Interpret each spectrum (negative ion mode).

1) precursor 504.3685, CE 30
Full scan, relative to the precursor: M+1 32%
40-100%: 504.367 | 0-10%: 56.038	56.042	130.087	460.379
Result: Likely formula C30H51NO5 ([M-H]-, ion C30H50NO5-). RT 5.6 min.
Peaks:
  130.087 = C6H12NO2-
  460.379 = C29H50NO3- (loss of CO2)
  504.367 = precursor
Possible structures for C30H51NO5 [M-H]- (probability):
  CC(CCC(=O)NCCCCCC(=O)O)C1CCC2C3C(O)CC4CC(O)CCC4(C)C3CCC12C 0.08
  leucinodeoxycholic acid, CC(C)CC(NC(=O)CCC(C)C1CCC2C3CCC4CC(O)CCC4(C)C3CC(O)C12C)C(=O)O 0.06
  Leucine conjugated chenodeoxycholic acid, CC(C)CC(NC(=O)CCC(C)C1CCC2C3C(O)CC4CC(O)CCC4(C)C3CCC12C)C(=O)O 0.05
  Ile-CDCA, CCC(C)C(NC(=O)CCC(C)C1CCC2C3C(O)CC4CC(O)CCC4(C)C3CCC12C)C(=O)O 0.05
  CC(C)CC(NC(=O)CCC(C)C1CCC2C3CC(O)C4CC(O)CCC4(C)C3CCC12C)C(=O)O (in silico) 0.03
  not listed 0.73

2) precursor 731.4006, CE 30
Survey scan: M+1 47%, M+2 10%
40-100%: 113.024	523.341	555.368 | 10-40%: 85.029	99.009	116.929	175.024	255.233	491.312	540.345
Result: The ion is C40H59O12-. RT 5.8 min.
Peaks:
  85.029 = C4H5O2-
  99.009 = C4H3O3-
  113.024 = C5H5O3-
  175.024 = C6H7O6-
  255.233 = C16H31O2-
  523.341 = C33H47O5-
  540.345 = C33H48O6-•
  555.368 = C34H51O6- (loss of C6H8O6)

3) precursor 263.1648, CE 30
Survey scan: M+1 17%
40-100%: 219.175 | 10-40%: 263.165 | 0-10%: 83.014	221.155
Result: Likely formula C16H24O3 ([M-H]-, ion C16H23O3-). RT 5.8 min.
Peaks:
  83.014 = C4H3O2- (loss of C12H20O)
  219.175 = C15H23O- (loss of CO2)
  221.155 = C14H21O2- (loss of C2H2O)
  263.165 = precursor

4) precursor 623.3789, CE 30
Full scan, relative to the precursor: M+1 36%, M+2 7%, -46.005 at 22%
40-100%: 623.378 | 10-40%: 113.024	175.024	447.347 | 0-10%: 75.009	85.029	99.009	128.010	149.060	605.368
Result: The ion is C34H55O10-. RT 5.6 min.
Peaks:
  75.009 = C2H3O3-
  85.029 = C4H5O2-
  99.009 = C4H3O3-
  113.024 = C5H5O3-
  149.060 = C9H9O2-
  175.024 = C6H7O6-
  447.347 = C28H47O4- (loss of C6H8O6)
  605.368 = C34H53O9- (loss of H2O)
  623.378 = precursor

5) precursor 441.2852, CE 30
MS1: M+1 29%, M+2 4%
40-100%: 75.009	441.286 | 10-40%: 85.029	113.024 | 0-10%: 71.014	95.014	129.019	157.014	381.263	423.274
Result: The ion is C24H41O7-. RT 6.0 min.
Peaks:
  71.014 = C3H3O2-
  75.009 = C2H3O3-
  85.029 = C4H5O2-
  95.014 = C5H3O2-
  113.024 = C5H5O3-
  129.019 = C5H5O4-
  157.014 = C6H5O5-
  381.263 = C22H37O5- (loss of C2H4O2)
  423.274 = C24H39O6- (loss of H2O)
  441.286 = precursor

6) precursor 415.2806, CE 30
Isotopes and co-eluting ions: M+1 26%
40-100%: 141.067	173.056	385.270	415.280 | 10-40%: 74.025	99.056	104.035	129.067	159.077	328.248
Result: Likely formula C21H40N2O6 ([M-H]-, ion C21H39N2O6-). RT 5.5 min.
Peaks:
  74.025 = C2H4NO2-
  99.056 = C4H7N2O-
  104.035 = C3H6NO3-
  129.067 = C5H9N2O2-
  141.067 = C6H9N2O2-
  159.077 = C6H11N2O3-
  173.056 = C6H9N2O4-
  328.248 = C18H34NO4- (loss of C3H5NO2)
  385.270 = C20H37N2O5- (loss of CH2O)
  415.280 = precursor
Possible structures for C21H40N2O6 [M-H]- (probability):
  CCCCCCCCCCCCCC(O)CC(=O)NCC(=O)NC(CO)C(=O)O (in silico) 0.15
  CC(C)CCCCCCCCCCC(O)CC(=O)NCC(=O)NC(CO)C(=O)O (in silico) 0.03
  not listed 0.82

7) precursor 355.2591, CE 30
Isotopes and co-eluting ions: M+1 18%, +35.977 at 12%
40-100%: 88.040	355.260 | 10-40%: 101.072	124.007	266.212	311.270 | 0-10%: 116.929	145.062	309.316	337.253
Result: The ion is C19H35N2O4-. RT 5.7 min.
Peaks:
  88.040 = C3H6NO2-
  101.072 = C4H9N2O-
  145.062 = C5H9N2O3-
  266.212 = C16H28NO2- (loss of C3H7NO2)
  311.270 = C18H35N2O2- (loss of CO2)
  355.260 = precursor

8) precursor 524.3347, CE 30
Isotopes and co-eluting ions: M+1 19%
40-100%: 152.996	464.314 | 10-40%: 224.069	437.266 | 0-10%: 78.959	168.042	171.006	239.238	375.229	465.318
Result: The ion is C25H51NO8P-. RT 5.8 min.
Peaks:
  78.959 = O3P-
  152.996 = C3H6O5P-
  224.069 = C7H15NO5P-
  437.266 = C21H42O7P- (loss of C4H9NO)
  464.314 = C23H47NO6P- (loss of C2H4O2)

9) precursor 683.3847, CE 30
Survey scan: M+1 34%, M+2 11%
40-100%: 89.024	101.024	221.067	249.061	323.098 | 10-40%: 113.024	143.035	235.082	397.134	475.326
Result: Likely formula C31H58O13 ([M+HCOO]-, ion C32H59O15-). RT 5.8 min.
Peaks:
  89.024 = C3H5O3-
  101.024 = C4H5O3-
  113.024 = C5H5O3-
  143.035 = C6H7O4-
  221.067 = C8H13O7-
  235.082 = C9H15O7-
  249.061 = C9H13O8-
  323.098 = C12H19O10-
  397.134 = C15H25O12-
  475.326 = C25H47O8-

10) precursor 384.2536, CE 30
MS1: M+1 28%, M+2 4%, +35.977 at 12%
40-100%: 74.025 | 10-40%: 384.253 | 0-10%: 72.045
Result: The ion is C24H34NO3-. Class: Carboxylic acids and derivatives. RT 6.1 min.
Peaks:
  72.045 = C3H6NO-
  74.025 = C2H4NO2-
  384.253 = precursor

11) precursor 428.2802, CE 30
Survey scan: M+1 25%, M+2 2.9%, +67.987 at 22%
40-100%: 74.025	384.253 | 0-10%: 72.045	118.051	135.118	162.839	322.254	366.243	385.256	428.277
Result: Likely formula C26H39NO4 ([M-H]-, ion C26H38NO4-). Class: Carboxylic acids and derivatives. RT 6.0 min.
Peaks:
  72.045 = C3H6NO-
  74.025 = C2H4NO2-
  118.051 = C4H8NO3-
  366.243 = C24H32NO2- (loss of C2H6O2)
  384.253 = C24H34NO3- (loss of C2H4O)
  428.277 = precursor

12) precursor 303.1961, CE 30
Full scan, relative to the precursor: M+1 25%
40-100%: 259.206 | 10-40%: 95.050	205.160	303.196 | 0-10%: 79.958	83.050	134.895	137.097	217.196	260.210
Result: Likely formula C19H28O3 ([M-H]-, ion C19H27O3-). RT 5.9 min.
Peaks:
  95.050 = C6H7O-
  205.160 = C14H21O- (loss of C5H6O2)
  259.206 = C18H27O- (loss of CO2)
  303.196 = precursor

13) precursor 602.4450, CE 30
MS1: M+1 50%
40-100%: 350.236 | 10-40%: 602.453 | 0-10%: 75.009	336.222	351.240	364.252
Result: Likely formula C33H65NO6S ([M-H]-, ion C33H64NO6S-). Class: Fatty Acyls. RT 6.0 min.
Peaks:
  350.236 = C17H36NO4S-
  364.252 = C18H38NO4S-

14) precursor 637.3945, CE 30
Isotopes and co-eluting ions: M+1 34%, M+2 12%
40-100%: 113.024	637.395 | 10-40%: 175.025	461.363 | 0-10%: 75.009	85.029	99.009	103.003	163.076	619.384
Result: The ion is C35H57O10-. RT 5.7 min.
Peaks:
  75.009 = C2H3O3-
  85.029 = C4H5O2-
  99.009 = C4H3O3-
  103.003 = C3H3O4-
  113.024 = C5H5O3-
  163.076 = C10H11O2-
  175.025 = C6H7O6-
  461.363 = C29H49O4- (loss of C6H8O6)
  619.384 = C35H55O9- (loss of H2O)
  637.395 = precursor

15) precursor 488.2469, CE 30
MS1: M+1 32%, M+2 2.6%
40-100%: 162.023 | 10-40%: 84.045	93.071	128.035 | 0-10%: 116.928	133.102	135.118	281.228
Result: Likely formula C27H39NO5S ([M-H]-, ion C27H38NO5S-). RT 5.7 min.
Peaks:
  84.045 = C4H6NO-
  93.071 = C7H9-
  128.035 = C5H6NO3-
  133.102 = C10H13-
  162.023 = C5H8NO3S-
Possible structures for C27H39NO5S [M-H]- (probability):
  CCC=CCC=CCC=CCC=CCC=CCC=CC(CC(=O)O)SCC(NC(C)=O)C(=O)O (in silico) 0.15
  CCC=CCC=CCC=CCC=CCC=CC=CC(CCC(=O)O)SCC(NC(C)=O)C(=O)O (in silico) 0.03
  not listed 0.82

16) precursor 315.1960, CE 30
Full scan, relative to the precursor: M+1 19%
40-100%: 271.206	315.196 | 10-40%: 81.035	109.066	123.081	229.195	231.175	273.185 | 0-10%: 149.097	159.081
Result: Likely formula C20H28O3 ([M-H]-, ion C20H27O3-). RT 6.0 min.
Peaks:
  81.035 = C5H5O-
  109.066 = C7H9O-
  123.081 = C8H11O- (loss of C12H16O2)
  149.097 = C10H13O- (loss of C10H14O2)
  159.081 = C11H11O- (loss of C9H16O2)
  229.195 = C17H25- (loss of C3H2O3)
  231.175 = C16H23O- (loss of C4H4O2)
  271.206 = C19H27O- (loss of CO2)
  273.185 = C18H25O2- (loss of C2H2O)
  315.196 = precursor

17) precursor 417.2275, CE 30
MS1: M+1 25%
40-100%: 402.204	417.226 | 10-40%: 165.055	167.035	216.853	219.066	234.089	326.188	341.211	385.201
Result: Likely formula C24H34O6 ([M-H]-, ion C24H33O6-). RT 5.9 min.
Peaks:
  165.055 = C9H9O3-
  167.035 = C8H7O4-
  219.066 = C12H11O4- (loss of C12H22O2)
  234.089 = C13H14O4-•
  326.188 = C21H26O3-•
  341.211 = C22H29O3- (loss of C2H4O3)
  385.201 = C23H29O5- (loss of CH4O)
  402.204 = C23H30O6-•
  417.226 = precursor

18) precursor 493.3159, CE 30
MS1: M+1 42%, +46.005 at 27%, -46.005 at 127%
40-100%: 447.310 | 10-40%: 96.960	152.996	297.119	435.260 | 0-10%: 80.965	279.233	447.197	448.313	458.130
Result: The ion is C28H45O7-. RT 5.6 min.
Peaks:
  279.233 = C18H31O2-
  447.310 = C27H43O5- (loss of CH2O2)

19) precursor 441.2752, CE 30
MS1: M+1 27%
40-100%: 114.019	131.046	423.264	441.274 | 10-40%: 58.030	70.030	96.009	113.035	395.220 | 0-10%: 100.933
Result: Likely formula C26H38N2O4 ([M-H]-, ion C26H37N2O4-). RT 5.8 min.
Peaks:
  58.030 = C2H4NO-
  70.030 = C3H4NO-
  96.009 = C4H2NO2-
  113.035 = C4H5N2O2-
  114.019 = C4H4NO3-
  131.046 = C4H7N2O3-
  423.264 = C26H35N2O3- (loss of H2O)
  441.274 = precursor

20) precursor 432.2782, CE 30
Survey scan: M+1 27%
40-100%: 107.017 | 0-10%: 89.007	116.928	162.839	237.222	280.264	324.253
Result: Likely formula C22H43NO5S ([M-H]-, ion C22H42NO5S-). RT 6.0 min.
Peaks:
  89.007 = C3H5OS-
  107.017 = C3H7O2S-
  324.253 = C19H34NO3- (loss of C3H8O2S)
Possible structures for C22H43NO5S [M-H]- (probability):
  CCCCCCCCCCCCCCCC(=O)NC(CSCC(O)CO)C(=O)O 0.49
  CCCCCCCCCCCCCCCC(=O)NC(CSC(CO)CO)C(=O)O 0.06
  not listed 0.45

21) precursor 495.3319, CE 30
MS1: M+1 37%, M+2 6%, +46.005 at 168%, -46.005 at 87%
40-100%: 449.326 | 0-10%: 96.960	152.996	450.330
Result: The ion is C28H47O7-. Class: Steroids and steroid derivatives. RT 5.6 min.
Peaks:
  449.326 = C27H45O5- (loss of CH2O2)

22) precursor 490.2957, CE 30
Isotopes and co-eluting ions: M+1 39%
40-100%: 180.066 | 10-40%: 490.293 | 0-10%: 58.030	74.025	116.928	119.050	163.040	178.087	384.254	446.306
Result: Likely formula C31H41NO4 ([M-H]-, ion C31H40NO4-). Class: Carboxylic acids and derivatives. RT 6.0 min.
Peaks:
  74.025 = C2H4NO2-
  163.040 = C9H7O3-
  178.087 = C10H12NO2-
  180.066 = C9H10NO3-
  384.254 = C24H34NO3- (loss of C7H6O)
  446.306 = C30H40NO2- (loss of CO2)
  490.293 = precursor

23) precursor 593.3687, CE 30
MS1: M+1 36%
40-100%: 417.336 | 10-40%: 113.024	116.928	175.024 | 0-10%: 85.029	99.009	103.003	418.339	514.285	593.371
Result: Likely formula C33H54O9 ([M-H]-, ion C33H53O9-). RT 5.9 min.
Peaks:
  85.029 = C4H5O2-
  113.024 = C5H5O3-
  175.024 = C6H7O6-
  417.336 = C27H45O3- (loss of C6H8O6)
  593.371 = precursor

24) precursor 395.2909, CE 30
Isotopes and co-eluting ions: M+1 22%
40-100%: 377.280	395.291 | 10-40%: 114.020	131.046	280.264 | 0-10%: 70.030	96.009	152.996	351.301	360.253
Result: The ion is C22H39N2O4-. RT 6.1 min.
Peaks:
  70.030 = C3H4NO-
  96.009 = C4H2NO2-
  114.020 = C4H4NO3-
  131.046 = C4H7N2O3-
  280.264 = C18H34NO- (loss of C4H5NO3)
  351.301 = C21H39N2O2- (loss of CO2)
  360.253 = C22H34NO3- (loss of H2O + NH3)
  377.280 = C22H37N2O3- (loss of H2O)
  395.291 = precursor

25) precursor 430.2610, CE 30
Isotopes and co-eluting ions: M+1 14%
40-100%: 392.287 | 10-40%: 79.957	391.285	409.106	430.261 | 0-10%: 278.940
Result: Unassigned. RT 5.5 min.

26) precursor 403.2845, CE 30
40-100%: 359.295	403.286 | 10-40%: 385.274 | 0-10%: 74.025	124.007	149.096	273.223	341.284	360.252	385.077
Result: Likely formula C25H40O4 ([M-H]-, ion C25H39O4-). RT 6.1 min.
Peaks:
  273.223 = C19H29O- (loss of C6H10O3)
  341.284 = C24H37O- (loss of CH2O3)
  359.295 = C24H39O2- (loss of CO2)
  385.274 = C25H37O3- (loss of H2O)
  403.286 = precursor

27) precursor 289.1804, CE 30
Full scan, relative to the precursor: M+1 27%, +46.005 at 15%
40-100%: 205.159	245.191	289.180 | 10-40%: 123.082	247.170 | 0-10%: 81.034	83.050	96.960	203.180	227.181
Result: Likely formula C18H26O3 ([M-H]-, ion C18H25O3-). RT 5.9 min.
Peaks:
  81.034 = C5H5O-
  123.082 = C8H11O- (loss of C10H14O2)
  203.180 = C15H23- (loss of C3H2O3)
  205.159 = C14H21O- (loss of C4H4O2)
  245.191 = C17H25O- (loss of CO2)
  247.170 = C16H23O2- (loss of C2H2O)
  289.180 = precursor

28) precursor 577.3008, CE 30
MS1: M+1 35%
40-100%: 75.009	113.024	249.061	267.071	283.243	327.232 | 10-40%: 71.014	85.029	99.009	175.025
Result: The ion is C31H45O10-. RT 5.7 min.
Peaks:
  71.014 = C3H3O2-
  75.009 = C2H3O3-
  85.029 = C4H5O2-
  99.009 = C4H3O3-
  113.024 = C5H5O3-
  175.025 = C6H7O6-
  249.061 = C9H13O8-
  267.071 = C9H15O9-
  283.243 = C21H31-
  327.232 = C22H31O2-

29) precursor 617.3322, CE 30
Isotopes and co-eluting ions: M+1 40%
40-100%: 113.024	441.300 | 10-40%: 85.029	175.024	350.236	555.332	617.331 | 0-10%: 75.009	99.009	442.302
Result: The ion is C34H49O10-. RT 5.6 min.
Peaks:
  75.009 = C2H3O3-
  85.029 = C4H5O2-
  99.009 = C4H3O3-
  113.024 = C5H5O3-
  175.024 = C6H7O6-
  441.300 = C28H41O4- (loss of C6H8O6)
  555.332 = C33H47O7- (loss of CH2O3)
  617.331 = precursor

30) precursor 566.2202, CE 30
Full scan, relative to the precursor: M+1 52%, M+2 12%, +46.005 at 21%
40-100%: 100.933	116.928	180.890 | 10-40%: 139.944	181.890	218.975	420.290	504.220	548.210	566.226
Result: Unassigned. RT 6.1 min.

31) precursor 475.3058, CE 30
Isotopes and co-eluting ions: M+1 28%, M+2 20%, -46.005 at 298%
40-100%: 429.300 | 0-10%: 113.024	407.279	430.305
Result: The ion is C28H43O6-. RT 5.8 min.
Peaks:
  407.279 = C24H39O5- (loss of C4H4O)
  429.300 = C27H41O4- (loss of CH2O2)

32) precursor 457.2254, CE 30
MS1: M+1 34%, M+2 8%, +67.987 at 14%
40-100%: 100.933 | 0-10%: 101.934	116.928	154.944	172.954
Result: Not annotated. RT 6.0 min.

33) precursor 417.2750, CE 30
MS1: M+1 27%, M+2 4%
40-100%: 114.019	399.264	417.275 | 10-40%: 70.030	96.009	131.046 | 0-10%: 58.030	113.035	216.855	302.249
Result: Level 3: related to the [M-H]- ion of Asn-UDCA, CC(CCC(=O)NC(CC(N)=O)C(=O)O)C1CCC2C3C(O)CC4CC(O)CCC4(C)C3CCC12C, with -C4H8O2 (-88.0524 Da). Formula C24H38N2O4, [M-H]-. The scaffold is a hypothesis. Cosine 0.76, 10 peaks. RT 5.8 min.
Peaks:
  70.030 = C3H4NO-
  96.009 = C4H2NO2-
  113.035 = C4H5N2O2-
  114.019 = C4H4NO3-
  131.046 = C4H7N2O3-
  302.249 = C20H32NO- (loss of C4H5NO3)
  399.264 = C24H35N2O3- (loss of H2O)
  417.275 = precursor

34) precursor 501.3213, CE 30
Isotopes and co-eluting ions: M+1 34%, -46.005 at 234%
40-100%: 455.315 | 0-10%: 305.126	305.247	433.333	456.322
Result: The ion is C30H45O6-. RT 5.6 min.
Peaks:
  305.247 = C20H33O2- (loss of C10H12O4)
  455.315 = C29H43O4- (loss of CH2O2)

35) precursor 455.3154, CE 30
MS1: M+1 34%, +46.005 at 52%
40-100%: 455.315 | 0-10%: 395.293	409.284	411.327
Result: The ion is C29H43O4-. RT 5.6 min.
Peaks:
  411.327 = C28H43O2- (loss of CO2)
  455.315 = precursor

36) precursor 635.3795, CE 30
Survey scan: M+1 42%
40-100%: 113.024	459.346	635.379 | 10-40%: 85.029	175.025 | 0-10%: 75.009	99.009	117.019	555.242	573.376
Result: Likely formula C35H56O10 ([M-H]-, ion C35H55O10-). RT 6.1 min.
Peaks:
  75.009 = C2H3O3-
  85.029 = C4H5O2-
  99.009 = C4H3O3-
  113.024 = C5H5O3-
  117.019 = C4H5O4-
  175.025 = C6H7O6-
  459.346 = C29H47O4- (loss of C6H8O6)
  635.379 = precursor

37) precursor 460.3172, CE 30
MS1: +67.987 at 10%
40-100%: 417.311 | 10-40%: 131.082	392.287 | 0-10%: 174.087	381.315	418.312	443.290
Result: Likely formula C26H43N3O4 ([M-H]-, ion C26H42N3O4-). Class: Carboxylic acids and derivatives. RT 5.7 min.
Peaks:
  131.082 = C5H11N2O2-
  417.311 = C25H41N2O3- (loss of HNCO)

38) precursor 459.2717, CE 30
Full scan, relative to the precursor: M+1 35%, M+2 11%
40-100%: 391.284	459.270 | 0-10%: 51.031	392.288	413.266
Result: The ion is C25H40NaO6-. This ion alone may not settle the call. RT 5.6 min.
Peaks:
  391.284 = C24H39O4- (loss of CHNaO2)
  459.270 = precursor

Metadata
Species: Mus musculus
Acquired on: Thermo Orbitrap Exploris 120
Strain: C57BL/6J
Dose: 0 mg/kg
Treatment: saline control (gavage)
Material: ileal contents
Extract: 80% methanol-water
Time: 8 weeks
Title: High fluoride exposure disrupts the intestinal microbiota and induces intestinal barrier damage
